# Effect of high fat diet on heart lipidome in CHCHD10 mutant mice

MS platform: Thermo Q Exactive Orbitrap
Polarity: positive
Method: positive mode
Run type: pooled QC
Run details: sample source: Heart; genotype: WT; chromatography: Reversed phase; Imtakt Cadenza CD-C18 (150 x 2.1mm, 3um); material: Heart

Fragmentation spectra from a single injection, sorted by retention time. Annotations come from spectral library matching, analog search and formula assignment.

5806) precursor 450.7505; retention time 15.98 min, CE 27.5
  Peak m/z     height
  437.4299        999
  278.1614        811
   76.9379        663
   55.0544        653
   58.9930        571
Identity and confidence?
Unassigned.

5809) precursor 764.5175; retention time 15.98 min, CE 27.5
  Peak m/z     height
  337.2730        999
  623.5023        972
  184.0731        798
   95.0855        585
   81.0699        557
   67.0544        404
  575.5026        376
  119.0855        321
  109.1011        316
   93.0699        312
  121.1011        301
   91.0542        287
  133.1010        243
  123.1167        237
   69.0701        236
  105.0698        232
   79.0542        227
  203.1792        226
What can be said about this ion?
The ion is C43H75NO8P+.
Peak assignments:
m/z 623.5023 C41H67O4+
m/z 575.5026 C37H67O4+
m/z 337.2730 C21H37O3+
m/z 203.1792 C15H23+
m/z 133.1010 C10H13+
m/z 123.1167 C9H15+
m/z 121.1011 C9H13+
m/z 119.0855 C9H11+
m/z 109.1011 C8H13+
m/z 105.0698 C8H9+
m/z 95.0855 C7H11+
m/z 93.0699 C7H9+
m/z 91.0542 C7H7+
m/z 81.0699 C6H9+
m/z 79.0542 C6H7+
m/z 69.0701 C5H9+
m/z 67.0544 C5H7+

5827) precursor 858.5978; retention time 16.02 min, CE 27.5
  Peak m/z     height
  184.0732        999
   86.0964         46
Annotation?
Ion C50H85NO8P+, likely [M+H]+ of C50H84NO8P; structure open. Likely class: Glycerophospholipids.
Peak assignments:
m/z 86.0964 C5H12N+

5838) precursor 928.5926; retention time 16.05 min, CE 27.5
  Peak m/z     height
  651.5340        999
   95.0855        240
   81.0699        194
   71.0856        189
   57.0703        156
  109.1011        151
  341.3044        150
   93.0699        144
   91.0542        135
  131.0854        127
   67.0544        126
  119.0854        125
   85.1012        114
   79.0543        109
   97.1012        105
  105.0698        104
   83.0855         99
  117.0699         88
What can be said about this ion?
Fragments are those of a phosphatidylinositol. Mass fits PI 40:6, C49H83O13P, as [M+NH4]+.
Peak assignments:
m/z 341.3044 C21H41O3+
m/z 131.0854 C10H11+
m/z 119.0854 C9H11+
m/z 117.0699 C9H9+
m/z 109.1011 C8H13+
m/z 105.0698 C8H9+
m/z 97.1012 C7H13+
m/z 95.0855 C7H11+
m/z 93.0699 C7H9+
m/z 91.0542 C7H7+
m/z 85.1012 C6H13+
m/z 83.0855 C6H11+
m/z 81.0699 C6H9+
m/z 79.0543 C6H7+
m/z 71.0856 C5H11+
m/z 67.0544 C5H7+
m/z 57.0703 C4H9+

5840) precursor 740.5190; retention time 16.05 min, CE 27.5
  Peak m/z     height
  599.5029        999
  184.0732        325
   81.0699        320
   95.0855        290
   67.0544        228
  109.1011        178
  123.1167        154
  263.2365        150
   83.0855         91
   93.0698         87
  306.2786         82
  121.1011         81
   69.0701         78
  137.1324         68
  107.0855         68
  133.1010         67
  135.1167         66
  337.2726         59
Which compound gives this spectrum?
The ion is C41H75NO8P+.
Peak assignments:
m/z 599.5029 C39H67O4+
m/z 337.2726 C21H37O3+
m/z 306.2786 C20H36NO+
m/z 263.2365 C18H31O+
m/z 137.1324 C10H17+
m/z 135.1167 C10H15+
m/z 133.1010 C10H13+
m/z 123.1167 C9H15+
m/z 121.1011 C9H13+
m/z 109.1011 C8H13+
m/z 107.0855 C8H11+
m/z 95.0855 C7H11+
m/z 93.0698 C7H9+
m/z 83.0855 C6H11+
m/z 81.0699 C6H9+
m/z 69.0701 C5H9+
m/z 67.0544 C5H7+

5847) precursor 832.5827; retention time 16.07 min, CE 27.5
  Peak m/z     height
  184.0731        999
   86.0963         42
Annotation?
Ion C48H83NO8P+, likely [M+H]+ of C48H82NO8P; structure open.
Peak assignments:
m/z 86.0963 C5H12N+

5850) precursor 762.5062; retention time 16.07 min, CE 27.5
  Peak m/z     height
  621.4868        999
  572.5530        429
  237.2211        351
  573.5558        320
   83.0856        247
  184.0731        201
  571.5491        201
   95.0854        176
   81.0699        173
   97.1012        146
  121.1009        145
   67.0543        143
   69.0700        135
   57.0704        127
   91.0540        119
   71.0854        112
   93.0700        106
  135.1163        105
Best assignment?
The ion is C43H73NO8P+. Likely class: Glycerophospholipids.
Peak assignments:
m/z 621.4868 C41H65O4+
m/z 237.2211 C16H29O+
m/z 135.1163 C10H15+
m/z 121.1009 C9H13+
m/z 97.1012 C7H13+
m/z 95.0854 C7H11+
m/z 93.0700 C7H9+
m/z 91.0540 C7H7+
m/z 83.0856 C6H11+
m/z 81.0699 C6H9+
m/z 71.0854 C5H11+
m/z 69.0700 C5H9+
m/z 67.0543 C5H7+
m/z 57.0704 C4H9+

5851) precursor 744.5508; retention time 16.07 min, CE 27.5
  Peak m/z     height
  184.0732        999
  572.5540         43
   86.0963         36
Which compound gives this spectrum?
The ion is C41H79NO8P+.

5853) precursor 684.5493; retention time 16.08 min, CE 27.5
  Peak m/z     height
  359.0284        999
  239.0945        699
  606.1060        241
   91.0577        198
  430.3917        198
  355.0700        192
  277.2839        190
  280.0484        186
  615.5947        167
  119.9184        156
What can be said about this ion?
Unassigned.

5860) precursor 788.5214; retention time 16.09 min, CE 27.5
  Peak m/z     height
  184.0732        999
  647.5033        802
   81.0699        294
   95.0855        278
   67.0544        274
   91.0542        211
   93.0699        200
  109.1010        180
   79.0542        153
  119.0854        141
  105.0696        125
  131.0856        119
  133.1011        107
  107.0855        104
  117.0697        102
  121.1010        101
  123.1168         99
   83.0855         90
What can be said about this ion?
The ion is C45H75NO8P+.
Peak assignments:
m/z 647.5033 C43H67O4+
m/z 133.1011 C10H13+
m/z 131.0856 C10H11+
m/z 123.1168 C9H15+
m/z 121.1010 C9H13+
m/z 119.0854 C9H11+
m/z 117.0697 C9H9+
m/z 109.1010 C8H13+
m/z 107.0855 C8H11+
m/z 105.0696 C8H9+
m/z 95.0855 C7H11+
m/z 93.0699 C7H9+
m/z 91.0542 C7H7+
m/z 83.0855 C6H11+
m/z 81.0699 C6H9+
m/z 79.0542 C6H7+
m/z 67.0544 C5H7+

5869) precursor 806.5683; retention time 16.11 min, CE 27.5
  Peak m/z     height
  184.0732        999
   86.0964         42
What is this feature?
Lipid PC 38:6 (C46H80NO8P, [M+H]+); chains and positions are not fixed.
Peak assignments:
m/z 86.0964 C5H12N+

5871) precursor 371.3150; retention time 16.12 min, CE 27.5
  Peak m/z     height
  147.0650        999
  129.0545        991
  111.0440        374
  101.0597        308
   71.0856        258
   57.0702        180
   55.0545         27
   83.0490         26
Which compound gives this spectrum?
Di(2-ethylhexyl) adipate, C22H42O4, [M+H]+, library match (level 2). SMILES C(C)C(CCCC)COC(=O)CCCCC(=O)OCC(CC)CCCC.
Peak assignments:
m/z 147.0650 C6H11O4+
m/z 129.0545 C6H9O3+
m/z 111.0440 C6H7O2+
m/z 101.0597 C5H9O2+
m/z 71.0856 C5H11+
m/z 57.0702 C4H9+ (*CCCC)
m/z 55.0545 C4H7+

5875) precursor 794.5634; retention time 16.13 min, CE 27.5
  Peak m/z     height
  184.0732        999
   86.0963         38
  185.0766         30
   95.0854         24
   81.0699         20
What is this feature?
Ion C45H81NO8P+, likely [M+H]+ of C45H80NO8P; structure open.

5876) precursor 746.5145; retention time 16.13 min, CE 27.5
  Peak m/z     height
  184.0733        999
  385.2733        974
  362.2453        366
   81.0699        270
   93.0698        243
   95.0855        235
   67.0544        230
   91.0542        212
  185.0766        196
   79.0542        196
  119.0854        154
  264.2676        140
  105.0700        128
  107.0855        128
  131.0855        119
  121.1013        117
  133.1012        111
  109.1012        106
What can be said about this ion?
The ion is C43H73NO7P+. Likely class: Glycerophospholipids.
Peak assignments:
m/z 385.2733 C25H37O3+
m/z 362.2453 C18H37NO4P+
m/z 264.2676 C18H34N+
m/z 133.1012 C10H13+
m/z 131.0855 C10H11+
m/z 121.1013 C9H13+
m/z 119.0854 C9H11+
m/z 109.1012 C8H13+
m/z 107.0855 C8H11+
m/z 105.0700 C8H9+
m/z 95.0855 C7H11+
m/z 93.0698 C7H9+
m/z 91.0542 C7H7+
m/z 81.0699 C6H9+
m/z 79.0542 C6H7+
m/z 67.0544 C5H7+

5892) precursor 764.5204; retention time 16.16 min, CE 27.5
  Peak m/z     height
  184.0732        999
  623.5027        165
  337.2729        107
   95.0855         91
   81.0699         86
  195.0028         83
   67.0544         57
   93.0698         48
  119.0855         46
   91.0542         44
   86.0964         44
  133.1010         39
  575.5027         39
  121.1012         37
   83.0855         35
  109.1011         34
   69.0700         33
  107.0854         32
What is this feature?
The ion is C43H75NO8P+.
Peak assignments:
m/z 623.5027 C41H67O4+
m/z 337.2729 C21H37O3+
m/z 119.0855 C9H11+
m/z 95.0855 C7H11+
m/z 93.0698 C7H9+
m/z 91.0542 C7H7+
m/z 86.0964 C5H12N+
m/z 81.0699 C6H9+
m/z 67.0544 C5H7+

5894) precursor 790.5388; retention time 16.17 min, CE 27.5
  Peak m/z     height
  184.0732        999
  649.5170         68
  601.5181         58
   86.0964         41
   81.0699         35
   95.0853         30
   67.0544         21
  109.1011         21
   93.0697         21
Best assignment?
The ion is C45H77NO8P+. Likely class: Glycerophospholipids.
Peak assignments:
m/z 601.5181 C39H69O4+
m/z 86.0964 C5H12N+

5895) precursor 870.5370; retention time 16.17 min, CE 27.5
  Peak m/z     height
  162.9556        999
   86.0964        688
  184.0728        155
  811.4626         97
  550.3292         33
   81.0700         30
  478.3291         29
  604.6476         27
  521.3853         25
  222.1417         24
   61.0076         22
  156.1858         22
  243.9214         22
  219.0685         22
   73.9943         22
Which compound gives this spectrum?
Not annotated.

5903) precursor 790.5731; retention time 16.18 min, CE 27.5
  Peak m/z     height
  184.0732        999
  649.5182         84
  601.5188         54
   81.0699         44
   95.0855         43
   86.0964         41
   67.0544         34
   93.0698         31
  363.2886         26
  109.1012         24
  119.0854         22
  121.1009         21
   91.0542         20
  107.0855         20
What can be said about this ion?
Level 3: PC O-38:7 | C46H80NO7P | [M+H]+.
Peak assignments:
m/z 601.5188 C39H69O4+
m/z 95.0855 C7H11+
m/z 86.0964 C5H12N+
m/z 81.0699 C6H9+

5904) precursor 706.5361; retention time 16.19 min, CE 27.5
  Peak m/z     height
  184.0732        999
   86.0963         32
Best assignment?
Lipid PC 30:0 (C38H76NO8P, [M+H]+); chains and positions are not fixed.

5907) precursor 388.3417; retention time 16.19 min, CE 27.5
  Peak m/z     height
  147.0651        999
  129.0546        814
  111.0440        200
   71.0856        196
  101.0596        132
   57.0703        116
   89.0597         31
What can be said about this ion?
The ion is C22H46NO4+. Likely class: Fatty Acyls.
Peak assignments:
m/z 147.0651 C6H11O4+
m/z 129.0546 C6H9O3+
m/z 111.0440 C6H7O2+
m/z 101.0596 C5H9O2+
m/z 71.0856 C5H11+
m/z 57.0703 C4H9+
